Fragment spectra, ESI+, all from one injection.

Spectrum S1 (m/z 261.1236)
above 20% of base peak: 136.0758 [C8H10NO+ tyrosine immonium], 70.0658 [C4H8N+ pyrrolinium (proline/pyrrolidine immonium)], 261.1240 [precursor], 107.0495 [C7H7O+ hydroxybenzyl], 98.0605 [C5H8NO+] | 5-20%: 120.0809, 155.0815 [C7H11N2O2+], 154.0742, 233.1286 [C13H17N2O2+ (CO lost)], 86.0969
Interpretation: [M+H]+, C14H16N2O3, O=C1C(Cc2ccc(O)cc2)N=C(O)C2CCCN12, cyclo(tyrosyl-prolyl) [level 2]. (Organic acids and derivatives / Carboxylic acids and derivatives). tR 3.4 min.

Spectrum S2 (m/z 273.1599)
above 20% of base peak: 144.0445 [C9H6NO+], 273.1605 [precursor], 129.9959 | 5-20%: 179.1179 [C10H15N2O+ (C6H6O lost)], 244.1211, 95.0609 [C5H7N2+], 172.0064 | below 5%: 111.9856
Interpretation: C16H21N2O2+; most likely C16H20N2O2 as [M+H]+. No structure assigned. Confidence 0.91. tR 3.3 min.

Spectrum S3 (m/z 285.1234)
above 20% of base peak: 140.0707 [C7H10NO2+], 285.1241 [precursor], 96.0814 [C6H10N+], 239.1168 | 5-20%: 130.0654 [C9H8N+], 267.1124 [C16H15N2O2+ (H2O lost)], 82.0657 [C5H8N+], 94.0656 [C6H8N+], 86.0969, 240.1377
Interpretation: The ion is C16H17N2O3+. Confidence 0.99. tR 3.4 min.

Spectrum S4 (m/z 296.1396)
above 20% of base peak: 250.1339 [C16H16N3+ (CH2O2 lost)], 296.1398 [precursor], 278.1288 [C17H16N3O+ (H2O lost)], 224.1182 [C14H14N3+ (C3H4O2 lost)] | 5-20%: 74.0971, 217.9252 | below 5%: 121.0651, 217.8986, 223.1105
Interpretation: C17H18N3O2+; most likely C17H17N3O2 as [M+H]+. No structure assigned. Confidence 0.74. tR 3.2 min.

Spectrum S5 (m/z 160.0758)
above 20% of base peak: 160.0757 [precursor], 118.0655 [C8H8N+ (C2H2O lost)] | 5-20%: 132.0808 [C9H10N+ (CO lost)], 113.9639, 131.9744, 142.0653 [C10H8N+ (H2O lost)], 132.0443 [C8H6NO+ (C2H4 lost)] | below 5%: 72.9377, 90.9480, 117.0573
Interpretation: C10H10NO+; most likely C10H9NO as [M+H]+. No structure assigned. Likely class: Indoles and derivatives. Confidence 0.93. tR 3.0 min.
Ranked candidates for C10H9NO [M+H]+: 3-Acetylindole, CC(=O)c1c[nH]c2ccccc12: 15%; Indole-3-acetaldehyde, O=CCc1c[nH]c2ccccc12: 7%; not listed: 78%

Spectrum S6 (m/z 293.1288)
above 20% of base peak: 293.1285 [precursor], 105.0701 [C8H9+], 120.0810 [C8H10N+], 121.0652 [C8H9O+], 74.0972, 174.0552 [C10H8NO2+] | 5-20%: 91.0550 [C7H7+], 151.1116, 95.0495 [C6H7O+], 275.1176 [C18H15N2O+ (H2O lost)]
Interpretation: The ion is C18H17N2O2+. Confidence 0.99. tR 3.5 min.

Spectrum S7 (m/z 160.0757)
above 20% of base peak: 160.0757 [precursor], 118.0653 [C8H8N+ (C2H2O lost)], 113.9640, 131.9743 | 5-20%: 72.9377, 132.0804 [C9H10N+ (CO lost)], 90.9486, 56.9429 | below 5%: 55.9350, 106.8723
Interpretation: C10H10NO+; most likely C10H9NO as [M+H]+. No structure assigned. Likely class: Indoles and derivatives. Confidence 0.95. tR 3.7 min.
Ranked candidates for C10H9NO [M+H]+: 3-Acetylindole, CC(=O)c1c[nH]c2ccccc12: 15%; Indole-3-acetaldehyde, O=CCc1c[nH]c2ccccc12: 7%; not listed: 78%

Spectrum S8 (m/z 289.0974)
above 20% of base peak: 289.0971 [precursor] | 5-20%: 271.0871 [C18H11N2O+ (H2O lost)], 201.0657 [C11H9N2O2+ (C7H4 lost)], 161.0595 [C10H9O2+], 185.0708 [C11H9N2O+] | below 5%: 261.1006, 229.0594, 218.0954, 183.0560 [C11H7N2O+], 243.0919 [C17H11N2+ (CH2O2 lost)]
Interpretation: C18H13N2O2+; most likely C18H12N2O2 as [M+H]+. No structure assigned. Confidence 0.71. tR 3.4 min.
Ranked candidates for C18H12N2O2 [M+H]+: Xantocillin, [C-]#[N+]C(=Cc1ccc(O)cc1)C(=Cc1ccc(O)cc1)[N+]#[C-]: 11%; O=C(c1ccccc1)c1ccnc(C(=O)c2ccccc2)n1 (in silico): 4%; not listed: 85%

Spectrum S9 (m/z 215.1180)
above 20% of base peak: 187.1230 [C12H15N2+ (CO lost)], 215.1174 [precursor], 130.0653 [C9H8N+ (C4H7NO lost)], 174.0373 | 5-20%: 68.0501 [C4H6N+], 120.0809 [C8H10N+ (C5H5NO lost)], 170.0963 [C12H12N+ (CH3NO lost)], 160.1120 [C11H14N+ (C2HNO lost)] | below 5%: 70.0657 [C4H8N+], 173.0294
Interpretation: The ion is C13H15N2O+. Confidence 0.92. tR 3.4 min.

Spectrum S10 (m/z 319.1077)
above 20% of base peak: 319.1076 [precursor], 273.1023 [C18H13N2O+ (CH2O2 lost)], 291.1126 [C18H15N2O2+ (CO lost)], 246.0911 [C17H12NO+ (C2H3NO2 lost)] | 5-20%: 301.0970 [C19H13N2O2+ (H2O lost)], 287.1545, 74.0968 | below 5%: 272.8545, 257.1063, 105.0336 [C7H5O+]
Interpretation: C19H15N2O3+; most likely C19H14N2O3 as [M+H]+. No structure assigned. Confidence 0.74. tR 3.4 min.
Ranked candidates for C19H14N2O3 [M+H]+: COc1ccccc1-c1nc(C(=O)O)cc2c1[nH]c1ccccc12: 10%; COc1ccc(-c2nc(C(=O)O)cc3c2[nH]c2ccccc23)cc1: 6%; not listed: 84%

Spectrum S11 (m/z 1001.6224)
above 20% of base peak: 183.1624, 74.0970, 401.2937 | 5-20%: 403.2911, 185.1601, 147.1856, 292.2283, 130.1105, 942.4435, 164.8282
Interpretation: Unassigned. tR 3.5 min.

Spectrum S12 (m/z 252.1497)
above 20% of base peak: 123.0918 [C7H11N2+], 130.0653 [C9H8N+], 252.1495 [precursor] | below 5%: 86.0969, 211.1436
Interpretation: C16H18N3+; most likely C16H17N3 as [M+H]+. No structure assigned. Likely class: Indoles and derivatives. Confidence 0.99. tR 3.7 min.

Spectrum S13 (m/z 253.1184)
above 20% of base peak: 207.1131 [C11H15N2O2+ (CH2O2 lost)], 139.0505 [C6H7N2O2+], 69.0705 [C5H9+], 86.0970 [C5H12N+], 140.0345 [C6H6NO3+] | 5-20%: 197.1167 [C11H17O3+ (CN2O lost)], 112.0397 [C5H6NO2+], 121.0283 [C7H5O2+], 207.0921, 141.0547
Interpretation: C12H17N2O4+; most likely C12H16N2O4 as [M+H]+. No structure assigned. Likely class: Carboxylic acids and derivatives. Confidence 0.98. tR 3.6 min.
Ranked candidates for C12H16N2O4 [M+H]+: CCC(C)C(NC(=O)c1ncccc1O)C(=O)O: 44%; CCC(C)C(NC(=O)c1ccc[nH]c1=O)C(=O)O: 4%; not listed: 52%

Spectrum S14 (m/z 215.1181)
above 20% of base peak: 187.1231 [C12H15N2+ (CO lost)], 215.1181 [precursor], 68.0501 [C4H6N+] | 5-20%: 120.0811 [C8H10N+ (C5H5NO lost)], 170.0963 [C12H12N+ (CH3NO lost)], 160.1123 [C11H14N+ (C2HNO lost)] | below 5%: 70.0656, 139.0865, 74.0969, 130.0653
Interpretation: The ion is C13H15N2O+. Confidence 0.99. tR 3.5 min.

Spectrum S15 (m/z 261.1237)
above 20% of base peak: 136.0758 [C8H10NO+ tyrosine immonium], 70.0658 [C4H8N+ pyrrolinium (proline/pyrrolidine immonium)], 261.1244 [precursor], 107.0495 [C7H7O+ hydroxybenzyl], 98.0605 [C5H8NO+] | 5-20%: 120.0810, 155.0815 [C7H11N2O2+], 233.1288 [C13H17N2O2+ (CO lost)], 154.0737, 215.1192
Interpretation: [M+H]+ of cyclo(tyrosyl-prolyl) (C14H16N2O3); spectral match. O=C1C(Cc2ccc(O)cc2)N=C(O)C2CCCN12. Belongs to Carboxylic acids and derivatives. tR 3.6 min.

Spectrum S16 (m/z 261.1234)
above 20% of base peak: 136.0758 [C8H10NO+ tyrosine immonium], 70.0658 [C4H8N+ pyrrolinium (proline/pyrrolidine immonium)], 261.1244 [precursor], 107.0495 [C7H7O+ hydroxybenzyl], 98.0605 [C5H8NO+], 120.0810 | 5-20%: 155.0816 [C7H11N2O2+], 215.1178, 154.0736, 147.0556
Interpretation: Neutral formula C14H16N2O3 ([M+H]+); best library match cyclo(tyrosyl-prolyl), SMILES O=C1C(Cc2ccc(O)cc2)N=C(O)C2CCCN12. Belongs to Organic acids and derivatives > Carboxylic acids and derivatives. tR 3.2 min.

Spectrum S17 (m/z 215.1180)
above 20% of base peak: 187.1230 [C12H15N2+ (CO lost)], 215.1180 [precursor] | 5-20%: 170.0966 [C12H12N+ (CH3NO lost)], 160.1124 [C11H14N+ (C2HNO lost)], 68.0503 [C4H6N+], 197.1087, 139.0866 [C7H11N2O+ (C6H4 lost)] | below 5%: 120.0809, 70.0656, 74.0969
Interpretation: The ion is C13H15N2O+. Confidence 0.99. tR 3.2 min.

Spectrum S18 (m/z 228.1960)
above 20% of base peak: 95.0860 [C7H11+], 142.0652, 109.1016 [C8H13+], 81.0704 [C6H9+], 83.0861 [C6H11+], 67.0549 [C5H7+], 175.1483 [C13H19+ (2 H2O + NH3 lost)], 69.0705 [C5H9+], 97.1015 [C7H13+], 55.0549 [C4H7+]
Interpretation: The ion is C13H26NO2+. Confidence 1.00. tR 3.7 min.

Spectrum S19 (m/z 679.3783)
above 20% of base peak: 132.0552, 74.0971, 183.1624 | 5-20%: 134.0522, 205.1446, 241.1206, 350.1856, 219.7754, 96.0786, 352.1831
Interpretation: No annotation. tR 3.4 min.

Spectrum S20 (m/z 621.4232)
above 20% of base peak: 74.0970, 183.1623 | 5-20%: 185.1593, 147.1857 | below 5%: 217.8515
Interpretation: No annotation. tR 3.4 min.

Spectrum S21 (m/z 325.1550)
above 20% of base peak: 184.0758 [C12H10NO+], 269.0922 [C15H13N2O3+ (C4H8 lost)], 225.1020 [C14H13N2O+], 213.1023 [C13H13N2O+] | 5-20%: 325.1524 [precursor], 156.0811 [C11H10N+], 124.0396 [C6H6NO2+], 212.0707 [C13H10NO2+], 279.1491 [C18H19N2O+ (CH2O2 lost)], 297.1588
Interpretation: Ion C19H21N2O3+; neutral C19H20N2O3, RDBE 11; structure open. tR 3.5 min.

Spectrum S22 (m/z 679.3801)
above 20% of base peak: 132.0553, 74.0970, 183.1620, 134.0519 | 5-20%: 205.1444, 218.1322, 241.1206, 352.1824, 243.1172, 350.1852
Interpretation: Unassigned. tR 3.2 min.

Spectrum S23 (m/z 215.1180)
above 20% of base peak: 187.1230 [C12H15N2+ (CO lost)], 215.1179 [precursor] | 5-20%: 170.0963 [C12H12N+ (CH3NO lost)], 139.0866 [C7H11N2O+ (C6H4 lost)], 160.1120 [C11H14N+ (C2HNO lost)] | below 5%: 121.0760 [C7H9N2+ (C6H6O lost)], 91.0545, 130.0649, 68.0499, 70.0657
Interpretation: The ion is C13H15N2O+. Confidence 0.99. tR 3.0 min.

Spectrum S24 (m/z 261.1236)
above 20% of base peak: 136.0758 [C8H10NO+ tyrosine immonium], 70.0658 [C4H8N+ pyrrolinium (proline/pyrrolidine immonium)], 261.1231 [precursor], 98.0605 [C5H8NO+], 107.0495 [C7H7O+ hydroxybenzyl], 120.0809 | 5-20%: 155.0815 [C7H11N2O2+], 154.0741, 233.1291 [C13H17N2O2+ (CO lost)], 147.0440 [C9H7O2+]
Interpretation: cyclo(tyrosyl-prolyl), C14H16N2O3, [M+H]+, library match (level 2). SMILES O=C1C(Cc2ccc(O)cc2)N=C(O)C2CCCN12. Compound class: Organic acids and derivatives > Carboxylic acids and derivatives. tR 3.5 min.

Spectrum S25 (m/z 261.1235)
above 20% of base peak: 136.0757 [C8H10NO+], 70.0658 [C4H8N+], 214.0558, 261.1216 [precursor], 120.0810 [C8H10N+], 98.0604 [C5H8NO+], 107.0495 [C7H7O+] | 5-20%: 155.0814 [C7H11N2O2+], 246.0280, 233.1152
Interpretation: cyclo(tyrosyl-prolyl), O=C1NC(Cc2ccc(O)cc2)C(=O)N2CCCC12 or a close isomer (C14H16N2O3, [M+H]+). Likely class: Carboxylic acids and derivatives. Confidence 0.99. tR 3.0 min.
Ranked candidates for C14H16N2O3 [M+H]+: cyclo(tyrosyl-prolyl), O=C1NC(Cc2ccc(O)cc2)C(=O)N2CCCC12: 99%; not listed: 1%

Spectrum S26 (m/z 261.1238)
above 20% of base peak: 136.0758 [C8H10NO+ tyrosine immonium], 70.0658 [C4H8N+ pyrrolinium (proline/pyrrolidine immonium)], 261.1248 [precursor], 107.0496 [C7H7O+ hydroxybenzyl], 98.0605 [C5H8NO+] | 5-20%: 120.0810, 155.0816 [C7H11N2O2+], 154.0736, 174.0915, 233.1296 [C13H17N2O2+ (CO lost)]
Interpretation: Neutral formula C14H16N2O3 ([M+H]+); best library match cyclo(tyrosyl-prolyl), SMILES O=C1C(Cc2ccc(O)cc2)N=C(O)C2CCCN12. Class: Carboxylic acids and derivatives. tR 3.3 min.

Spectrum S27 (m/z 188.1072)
above 20% of base peak: 118.0654 [C8H8N+ (C4H6O lost)], 188.1070 [precursor], 160.1122 [C11H14N+ (CO lost)] | 5-20%: 167.0559, 144.0808 [C10H10N+ (C2H4O lost)], 170.0598 | below 5%: 146.0966, 146.0600, 121.0647
Interpretation: The ion is C12H14NO+. Confidence 1.00. tR 3.3 min.

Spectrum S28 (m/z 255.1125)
above 20% of base peak: 237.1021 [C15H13N2O+ (H2O lost)], 238.0862 [C15H12NO2+ (NH3 lost)] | 5-20%: 255.1127 [precursor], 195.0772 | below 5%: 210.0550, 210.0920
Interpretation: The ion is C15H15N2O2+. Confidence 1.00. tR 3.0 min.
Ranked candidates for C15H14N2O2 [M+H]+: 2-(3-aminopropyl)benzo[de]isoquinoline-1,3-dione, NCCCN1C(=O)c2cccc3cccc(c23)C1=O: 7%; 3-[2-(1H-indol-3-yl)-2-oxoethylidene]piperidin-2-one, O=C1NCCCC1=CC(=O)c1c[nH]c2ccccc12: 6%; not listed: 87%

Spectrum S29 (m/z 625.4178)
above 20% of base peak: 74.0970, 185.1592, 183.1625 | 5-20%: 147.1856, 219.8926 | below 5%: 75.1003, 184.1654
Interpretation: No annotation. tR 3.1 min.

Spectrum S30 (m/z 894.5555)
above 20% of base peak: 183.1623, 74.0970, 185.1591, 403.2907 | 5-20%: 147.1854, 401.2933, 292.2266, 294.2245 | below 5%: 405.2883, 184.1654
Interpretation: Unknown. tR 3.3 min.

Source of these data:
Organism: Bacillus subtilis
Study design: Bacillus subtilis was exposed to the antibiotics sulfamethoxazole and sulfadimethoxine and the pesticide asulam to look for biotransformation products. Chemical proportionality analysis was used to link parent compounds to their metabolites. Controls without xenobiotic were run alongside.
Treatment: untreated control
Study: ChemProp2-Xenobiotic Metabolism
Keywords: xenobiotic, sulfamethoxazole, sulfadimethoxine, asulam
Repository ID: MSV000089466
